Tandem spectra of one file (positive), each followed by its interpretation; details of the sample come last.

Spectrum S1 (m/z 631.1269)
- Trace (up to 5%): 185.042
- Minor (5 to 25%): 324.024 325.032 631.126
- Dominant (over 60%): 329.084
Likely formula C27H28O16 ([M+Na]+, ion C27H28NaO16+). Likely class: Flavonoids. Retention 4.7 min.
Peaks:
  185.042 C6H10NaO5+
  324.024 C15H9NaO7+•
  325.032 C15H10NaO7+
  329.084 C12H18NaO9+
  631.126 C27H28NaO16+ (precursor)

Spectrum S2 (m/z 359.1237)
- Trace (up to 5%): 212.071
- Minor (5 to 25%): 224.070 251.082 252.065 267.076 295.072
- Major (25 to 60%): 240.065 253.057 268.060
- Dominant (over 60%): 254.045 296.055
Likely formula C18H18N2O6 ([M+H]+, ion C18H19N2O6+). Retention 4.7 min.
Peaks:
  212.071 C13H10NO2+
  224.070 C14H10NO2+
  240.065 C14H10NO3+
  251.082 C15H11N2O2+
  252.065 C15H10NO3+
  253.057 C11H11NO6+•
  254.045 C14H8NO4+
  267.076 C15H11N2O3+ loss of C3H8O3
  268.060 C15H10NO4+ loss of C3H9NO2
  295.072 C16H11N2O4+ loss of C2H8O2
  296.055 C16H10NO5+ loss of C2H9NO

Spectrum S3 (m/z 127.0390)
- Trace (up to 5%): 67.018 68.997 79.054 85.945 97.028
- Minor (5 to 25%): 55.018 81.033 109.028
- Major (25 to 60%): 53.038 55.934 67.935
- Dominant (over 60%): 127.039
Ion formula C6H7O3+; adduct and structure open. Retention 4.9 min.
Peaks:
  53.038 C4H5+ loss of C2H2O3
  55.018 C3H3O+ loss of C3H4O2
  67.018 C4H3O+ loss of C2H4O2
  68.997 C3HO2+ loss of C3H6O
  81.033 C5H5O+ loss of CH2O2
  97.028 C5H5O2+ loss of CH2O
  109.028 C6H5O2+ loss of H2O
  127.039 C6H7O3+ (precursor)

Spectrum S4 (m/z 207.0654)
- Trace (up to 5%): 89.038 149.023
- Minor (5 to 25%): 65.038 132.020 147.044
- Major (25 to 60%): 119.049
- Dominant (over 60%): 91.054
Ion formula C11H11O4+; adduct and structure open. Retention 4.9 min.
Peaks:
  65.038 C5H5+
  89.038 C7H5+
  91.054 C7H7+
  119.049 C8H7O+ loss of C3H4O3
  147.044 C9H7O2+ loss of C2H4O2
  149.023 C8H5O3+ loss of C3H6O

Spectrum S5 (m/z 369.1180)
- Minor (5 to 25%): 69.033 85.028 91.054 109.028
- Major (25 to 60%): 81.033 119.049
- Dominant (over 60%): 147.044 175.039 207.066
Ion formula C17H21O9+; adduct and structure open. Likely class: Cinnamic acids and derivatives. Retention 4.9 min.
Peaks:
  69.033 C4H5O+
  81.033 C5H5O+
  85.028 C4H5O2+
  91.054 C7H7+
  109.028 C6H5O2+
  119.049 C8H7O+
  147.044 C9H7O2+
  175.039 C10H7O3+
  207.066 C11H11O4+

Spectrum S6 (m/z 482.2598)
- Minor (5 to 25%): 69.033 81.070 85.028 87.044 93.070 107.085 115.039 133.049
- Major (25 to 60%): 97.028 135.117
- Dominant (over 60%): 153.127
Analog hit: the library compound | CC(O)C=CC1C(C)CC(OC2OC(COC3OCC(O)(CO)C3O)C(O)C(O)C2O)CC1(C)C | [M+NH4]+ | delta -42.0470 | -C3H6. That gives C21H36O11 ([M+NH4]+). The link is tentative. Retention 5.1 min.
Peaks:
  69.033 C4H5O+
  81.070 C6H9+
  85.028 C4H5O2+
  87.044 C4H7O2+
  93.070 C7H9+
  97.028 C5H5O2+
  107.085 C8H11+
  115.039 C5H7O3+
  133.049 C5H9O4+
  135.117 C10H15+
  153.127 C10H17O+

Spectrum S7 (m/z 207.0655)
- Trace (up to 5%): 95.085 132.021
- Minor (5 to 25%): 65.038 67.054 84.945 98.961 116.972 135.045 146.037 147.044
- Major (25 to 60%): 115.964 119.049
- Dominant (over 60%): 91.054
[M+H-H2O]+ of C11H12O5: Sinapic acid, COc1cc(C=CC(=O)O)cc(OC)c1O. Retention 5.5 min.
Peaks:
  65.038 C5H5+
  67.054 C5H7+
  91.054 C7H7+ benzyl/tropylium
  119.049 C8H7O+ loss of C3H4O3
  135.045 C8H7O2+ loss of C3H4O2
  147.044 C9H7O2+ coumaroyl acylium
Ranked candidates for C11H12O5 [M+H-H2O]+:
  Sinapic acid, COc1cc(C=CC(=O)O)cc(OC)c1O 0.91
  something else 0.09

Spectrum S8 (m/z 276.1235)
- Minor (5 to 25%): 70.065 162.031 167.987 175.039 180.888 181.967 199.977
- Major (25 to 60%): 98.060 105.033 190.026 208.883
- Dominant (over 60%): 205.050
Likely formula C15H17NO4 ([M+H]+, ion C15H18NO4+). Retention 5.6 min.
Peaks:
  70.065 C4H8N+
  98.060 C5H8NO+
  105.033 C7H5O+
  175.039 C10H7O3+
  190.026 C10H6O4+•
  205.050 C11H9O4+ loss of C4H9N
Ranked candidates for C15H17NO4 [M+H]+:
  COc1cc2c(cc1C=CC(=O)N1CCCC1)OCO2 0.19
  COc1cc(C=CC(=O)N2CCCC2)cc2c1OCO2 0.05
  something else 0.76

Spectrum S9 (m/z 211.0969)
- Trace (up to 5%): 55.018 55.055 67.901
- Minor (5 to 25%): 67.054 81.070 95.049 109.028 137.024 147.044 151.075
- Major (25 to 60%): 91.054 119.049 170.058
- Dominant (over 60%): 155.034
Likely formula C11H14O4 ([M+H]+, ion C11H15O4+). Retention 5.7 min.
Peaks:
  55.018 C3H3O+
  55.055 C4H7+
  67.054 C5H7+
  81.070 C6H9+
  91.054 C7H7+
  95.049 C6H7O+
  109.028 C6H5O2+
  119.049 C8H7O+ loss of C3H8O3
  137.024 C7H5O3+ loss of C4H10O
  147.044 C9H7O2+ loss of C2H8O2
  151.075 C9H11O2+ loss of C2H4O2
  155.034 C7H7O4+ loss of C4H8
  170.058 C8H10O4+•

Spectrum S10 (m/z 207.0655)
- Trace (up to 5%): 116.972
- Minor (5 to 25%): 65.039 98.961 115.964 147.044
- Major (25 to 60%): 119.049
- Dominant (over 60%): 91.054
Ion formula C11H11O4+; adduct and structure open. Retention 5.8 min.
Peaks:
  65.039 C5H5+
  91.054 C7H7+
  119.049 C8H7O+ loss of C3H4O3
  147.044 C9H7O2+ loss of C2H4O2

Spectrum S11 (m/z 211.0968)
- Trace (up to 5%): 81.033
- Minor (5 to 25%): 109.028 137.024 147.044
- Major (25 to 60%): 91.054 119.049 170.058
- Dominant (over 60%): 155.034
Ion formula C11H15O4+; adduct and structure open. Retention 5.8 min.
Peaks:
  81.033 C5H5O+
  91.054 C7H7+
  109.028 C6H5O2+
  119.049 C8H7O+ loss of C3H8O3
  137.024 C7H5O3+ loss of C4H10O
  147.044 C9H7O2+ loss of C2H8O2
  155.034 C7H7O4+ loss of C4H8
  170.058 C8H10O4+•

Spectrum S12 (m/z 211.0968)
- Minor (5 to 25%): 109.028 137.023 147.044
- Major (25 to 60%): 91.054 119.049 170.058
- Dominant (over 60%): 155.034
Ion formula C11H15O4+; adduct and structure open. Retention 5.9 min.
Peaks:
  91.054 C7H7+
  109.028 C6H5O2+
  119.049 C8H7O+ loss of C3H8O3
  137.023 C7H5O3+ loss of C4H10O
  147.044 C9H7O2+ loss of C2H8O2
  155.034 C7H7O4+ loss of C4H8
  170.058 C8H10O4+•

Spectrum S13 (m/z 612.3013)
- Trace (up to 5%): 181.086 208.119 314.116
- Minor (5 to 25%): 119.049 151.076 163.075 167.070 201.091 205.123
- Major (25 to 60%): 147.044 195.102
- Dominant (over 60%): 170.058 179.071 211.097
Likely formula C30H42O12 ([M+NH4]+, ion C30H46NO12+). Retention 5.9 min.
Peaks:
  119.049 C8H7O+
  147.044 C9H7O2+
  151.076 C9H11O2+
  163.075 C10H11O2+
  167.070 C9H11O3+
  170.058 C8H10O4+•
  179.071 C10H11O3+
  181.086 C10H13O3+
  195.102 C11H15O3+
  201.091 C13H13O2+
  205.123 C13H17O2+
  208.119 C8H18NO5+
  211.097 C11H15O4+
  314.116 C21H16NO2+

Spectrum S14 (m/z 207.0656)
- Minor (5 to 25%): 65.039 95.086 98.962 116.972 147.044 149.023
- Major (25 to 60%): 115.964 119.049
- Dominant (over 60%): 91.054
Ion formula C11H11O4+; adduct and structure open. Retention 6.0 min.
Peaks:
  65.039 C5H5+
  91.054 C7H7+
  119.049 C8H7O+ loss of C3H4O3
  147.044 C9H7O2+ loss of C2H4O2
  149.023 C8H5O3+ loss of C3H6O
Ranked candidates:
  Sinapic acid, COc1cc(C=CC(=O)O)cc(OC)c1O as [M+H-H2O]+ 0.30
  3-(4-hydroxy-3,5-dimethoxyphenyl)prop-2-ynal, COc1cc(C#CC=O)cc(OC)c1O as [M+H]+ 0.06
  something else 0.64

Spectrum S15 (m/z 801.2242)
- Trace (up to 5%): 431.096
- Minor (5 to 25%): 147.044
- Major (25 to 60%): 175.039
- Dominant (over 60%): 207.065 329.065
Likely formula C38H40O19 ([M+H]+, ion C38H41O19+). Likely class: Flavonoids. Retention 6.1 min.
Peaks:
  147.044 C9H7O2+
  175.039 C10H7O3+
  207.065 C11H11O4+
  329.065 C17H13O7+
  431.096 C21H19O10+

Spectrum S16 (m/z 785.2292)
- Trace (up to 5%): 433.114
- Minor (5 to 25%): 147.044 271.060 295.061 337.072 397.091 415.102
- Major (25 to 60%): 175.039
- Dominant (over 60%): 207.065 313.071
Likely formula C38H40O18 ([M+H]+, ion C38H41O18+). Retention 6.2 min.
Peaks:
  147.044 C9H7O2+
  175.039 C10H7O3+
  207.065 C11H11O4+
  271.060 C15H11O5+
  295.061 C17H11O5+
  313.071 C17H13O6+
  397.091 C21H17O8+
  415.102 C21H19O9+
  433.114 C21H21O10+

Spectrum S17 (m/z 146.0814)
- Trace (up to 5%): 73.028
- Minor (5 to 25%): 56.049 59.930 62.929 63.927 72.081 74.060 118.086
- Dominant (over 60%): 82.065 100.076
Likely formula C6H11NO3 ([M+H]+, ion C6H12NO3+). Likely class: Carboxylic acids and derivatives. Retention 6.2 min.
Peaks:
  56.049 C3H6N+ loss of C3H6O3
  72.081 C4H10N+ loss of C2H2O3
  73.028 C3H5O2+ loss of C3H7NO
  74.060 C3H8NO+ loss of C3H4O2
  82.065 C5H8N+ loss of CH2O2 + H2O
  100.076 C5H10NO+ loss of CH2O2
  118.086 C5H12NO2+ loss of CO
Ranked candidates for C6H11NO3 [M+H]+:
  CN1CC(O)CC1C(=O)O 0.37
  O=C(O)C1CCC(O)CN1 0.07
  (4-hydroxy-1-methylpyrrolidin-2-yl) formate, CN1CC(O)CC1OC=O 0.04
  something else 0.52

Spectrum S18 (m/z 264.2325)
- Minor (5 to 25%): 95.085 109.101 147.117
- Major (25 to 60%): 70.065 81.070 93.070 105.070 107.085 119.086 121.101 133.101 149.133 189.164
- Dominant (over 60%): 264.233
Likely formula C17H29NO ([M+H]+, ion C17H30NO+). Retention 6.2 min.
Peaks:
  70.065 C4H8N+
  81.070 C6H9+
  93.070 C7H9+
  95.085 C7H11+
  105.070 C8H9+
  107.085 C8H11+
  109.101 C8H13+
  119.086 C9H11+
  121.101 C9H13+
  133.101 C10H13+
  147.117 C11H15+
  149.133 C11H17+
  189.164 C14H21+ loss of C3H9NO
  264.233 C17H30NO+ (precursor)

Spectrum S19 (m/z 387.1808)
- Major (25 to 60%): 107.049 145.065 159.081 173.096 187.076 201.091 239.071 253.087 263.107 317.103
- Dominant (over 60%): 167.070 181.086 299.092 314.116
Ion formula C22H27O6+; adduct and structure open. Retention 6.2 min.
Peaks:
  107.049 C7H7O+
  145.065 C10H9O+
  159.081 C11H11O+
  167.070 C9H11O3+
  173.096 C12H13O+
  181.086 C10H13O3+
  187.076 C12H11O2+
  201.091 C13H13O2+
  239.071 C15H11O3+
  253.087 C16H13O3+
  317.103 C17H17O6+ loss of C5H10

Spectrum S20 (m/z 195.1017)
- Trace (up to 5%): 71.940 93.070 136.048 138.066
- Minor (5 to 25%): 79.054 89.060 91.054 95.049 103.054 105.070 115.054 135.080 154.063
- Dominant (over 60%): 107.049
Likely formula C11H14O3 ([M+H]+, ion C11H15O3+). Retention 6.2 min.
Peaks:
  79.054 C6H7+
  91.054 C7H7+
  93.070 C7H9+
  95.049 C6H7O+
  103.054 C8H7+ loss of C3H8O3
  105.070 C8H9+ loss of C3H6O3
  107.049 C7H7O+ loss of C4H8O2
  115.054 C9H7+ loss of C2H8O3
  135.080 C9H11O+ loss of C2H4O2
Ranked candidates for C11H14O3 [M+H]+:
  2,6-Dimethoxy-4-(1-propenyl)phenol, CC=Cc1cc(OC)c(O)c(OC)c1 0.17
  2,4-dimethoxy-6-[(E)-prop-1-enyl]phenol, CC=Cc1cc(OC)cc(OC)c1O 0.04
  something else 0.79

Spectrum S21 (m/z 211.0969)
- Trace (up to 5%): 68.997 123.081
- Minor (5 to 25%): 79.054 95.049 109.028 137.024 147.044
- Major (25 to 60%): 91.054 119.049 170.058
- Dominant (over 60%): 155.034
Likely formula C11H14O4 ([M+H]+, ion C11H15O4+). Retention 6.7 min.
Peaks:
  68.997 C3HO2+
  79.054 C6H7+
  91.054 C7H7+
  95.049 C6H7O+
  109.028 C6H5O2+
  119.049 C8H7O+ loss of C3H8O3
  123.081 C8H11O+ loss of C3H4O3
  137.024 C7H5O3+ loss of C4H10O
  147.044 C9H7O2+ loss of C2H8O2
  155.034 C7H7O4+ loss of C4H8
  170.058 C8H10O4+•

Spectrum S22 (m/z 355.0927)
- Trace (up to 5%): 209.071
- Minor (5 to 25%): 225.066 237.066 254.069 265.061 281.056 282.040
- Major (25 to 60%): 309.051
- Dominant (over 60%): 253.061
Formula C18H14N2O6 ([M+H]+), rings plus double bonds: 13. No structure assigned. Retention 6.9 min.
Peaks:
  209.071 C13H9N2O+
  225.066 C13H9N2O2+
  237.066 C14H9N2O2+
  253.061 C14H9N2O3+
  254.069 C14H10N2O3+•
  265.061 C15H9N2O3+ loss of C3H6O3
  281.056 C15H9N2O4+ loss of C3H6O2
  282.040 C15H8NO5+ loss of C3H7NO
  309.051 C16H9N2O5+ loss of C2H6O

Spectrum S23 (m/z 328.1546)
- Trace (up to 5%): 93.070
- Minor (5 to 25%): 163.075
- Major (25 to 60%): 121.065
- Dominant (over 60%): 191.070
Ion formula C19H22NO4+; adduct and structure open. Retention 7.0 min.
Peaks:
  93.070 C7H9+
  121.065 C8H9O+
  163.075 C10H11O2+
  191.070 C11H11O3+

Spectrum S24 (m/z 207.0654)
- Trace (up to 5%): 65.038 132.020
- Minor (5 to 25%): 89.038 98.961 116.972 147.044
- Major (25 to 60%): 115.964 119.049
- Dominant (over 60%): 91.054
Ion formula C11H11O4+; adduct and structure open. Retention 7.1 min.
Peaks:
  65.038 C5H5+
  89.038 C7H5+
  91.054 C7H7+
  119.049 C8H7O+ loss of C3H4O3
  147.044 C9H7O2+ loss of C2H4O2

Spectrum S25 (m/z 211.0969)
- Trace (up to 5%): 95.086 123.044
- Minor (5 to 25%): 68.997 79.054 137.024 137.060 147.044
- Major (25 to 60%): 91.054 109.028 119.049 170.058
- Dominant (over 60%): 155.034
Likely formula C11H14O4 ([M+H]+, ion C11H15O4+). Retention 7.2 min.
Peaks:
  68.997 C3HO2+
  79.054 C6H7+
  91.054 C7H7+
  95.086 C7H11+
  109.028 C6H5O2+
  119.049 C8H7O+ loss of C3H8O3
  123.044 C7H7O2+ loss of C4H8O2
  137.024 C7H5O3+ loss of C4H10O
  137.060 C8H9O2+ loss of C3H6O2
  147.044 C9H7O2+ loss of C2H8O2
  155.034 C7H7O4+ loss of C4H8
  170.058 C8H10O4+•

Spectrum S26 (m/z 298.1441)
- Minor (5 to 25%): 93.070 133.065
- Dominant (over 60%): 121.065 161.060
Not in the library, but it fragments like n-trans-caffeoyltyramine (O=C(C=Cc1ccc(O)c(O)c1)NCCc1ccc(O)cc1) offset by -1.9793 = +CH2 -O. Ion C18H20NO3+, neutral C18H19NO3. The link is tentative. Retention 7.2 min.
Peaks:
  93.070 C7H9+
  121.065 C8H9O+
  133.065 C9H9O+
  161.060 C10H9O2+

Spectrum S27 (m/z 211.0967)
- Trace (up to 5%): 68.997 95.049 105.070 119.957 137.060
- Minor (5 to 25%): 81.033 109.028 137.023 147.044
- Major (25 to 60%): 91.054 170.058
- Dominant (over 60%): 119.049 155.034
Ion formula C11H15O4+; adduct and structure open. Retention 7.3 min.
Peaks:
  68.997 C3HO2+
  81.033 C5H5O+
  91.054 C7H7+
  95.049 C6H7O+
  105.070 C8H9+
  109.028 C6H5O2+
  119.049 C8H7O+ loss of C3H8O3
  137.023 C7H5O3+ loss of C4H10O
  137.060 C8H9O2+ loss of C3H6O2
  147.044 C9H7O2+ loss of C2H8O2
  155.034 C7H7O4+ loss of C4H8
  170.058 C8H10O4+•

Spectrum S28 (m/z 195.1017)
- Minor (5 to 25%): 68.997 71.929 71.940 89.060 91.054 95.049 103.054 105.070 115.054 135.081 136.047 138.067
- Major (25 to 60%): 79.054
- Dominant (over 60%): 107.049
Likely formula C11H14O3 ([M+H]+, ion C11H15O3+). Retention 7.3 min.
Peaks:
  68.997 C3HO2+
  79.054 C6H7+
  91.054 C7H7+
  95.049 C6H7O+
  103.054 C8H7+ loss of C3H8O3
  105.070 C8H9+ loss of C3H6O3
  107.049 C7H7O+ loss of C4H8O2
  115.054 C9H7+ loss of C2H8O3
  135.081 C9H11O+ loss of C2H4O2
Ranked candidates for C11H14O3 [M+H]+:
  2,6-Dimethoxy-4-(1-propenyl)phenol, CC=Cc1cc(OC)c(O)c(OC)c1 0.16
  2,4-dimethoxy-6-[(E)-prop-1-enyl]phenol, CC=Cc1cc(OC)cc(OC)c1O 0.04
  something else 0.80

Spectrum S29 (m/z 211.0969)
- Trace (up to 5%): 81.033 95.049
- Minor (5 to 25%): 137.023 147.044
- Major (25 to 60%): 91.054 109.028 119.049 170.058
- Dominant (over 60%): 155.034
Ion formula C11H15O4+; adduct and structure open. Retention 7.4 min.
Peaks:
  81.033 C5H5O+
  91.054 C7H7+
  95.049 C6H7O+
  109.028 C6H5O2+
  119.049 C8H7O+ loss of C3H8O3
  137.023 C7H5O3+ loss of C4H10O
  147.044 C9H7O2+ loss of C2H8O2
  155.034 C7H7O4+ loss of C4H8
  170.058 C8H10O4+•

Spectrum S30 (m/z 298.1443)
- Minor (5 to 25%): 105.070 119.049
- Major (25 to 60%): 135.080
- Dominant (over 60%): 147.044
Ion formula C18H20NO3+; adduct and structure open. Likely class: Cinnamic acids and derivatives. Retention 7.4 min.
Peaks:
  105.070 C8H9+
  119.049 C8H7O+
  135.080 C9H11O+
  147.044 C9H7O2+

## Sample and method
Sample origin: Piper
Mass spectrometer: Orbitrap ID-X
Preparation in this study: Leaf tissue extracted with ethanol/water (75:25); LC-HRMS on Orbitrap ID-X, dd-MS2 acquisition, 1 uL injection.
Study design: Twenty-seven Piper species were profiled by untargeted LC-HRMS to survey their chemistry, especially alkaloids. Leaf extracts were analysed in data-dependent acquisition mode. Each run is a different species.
Material: leaf
Extract: ethanol/water 75:25
Method: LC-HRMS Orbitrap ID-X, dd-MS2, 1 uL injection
Project: Piper Plants LC-HRMS Screening
Keywords: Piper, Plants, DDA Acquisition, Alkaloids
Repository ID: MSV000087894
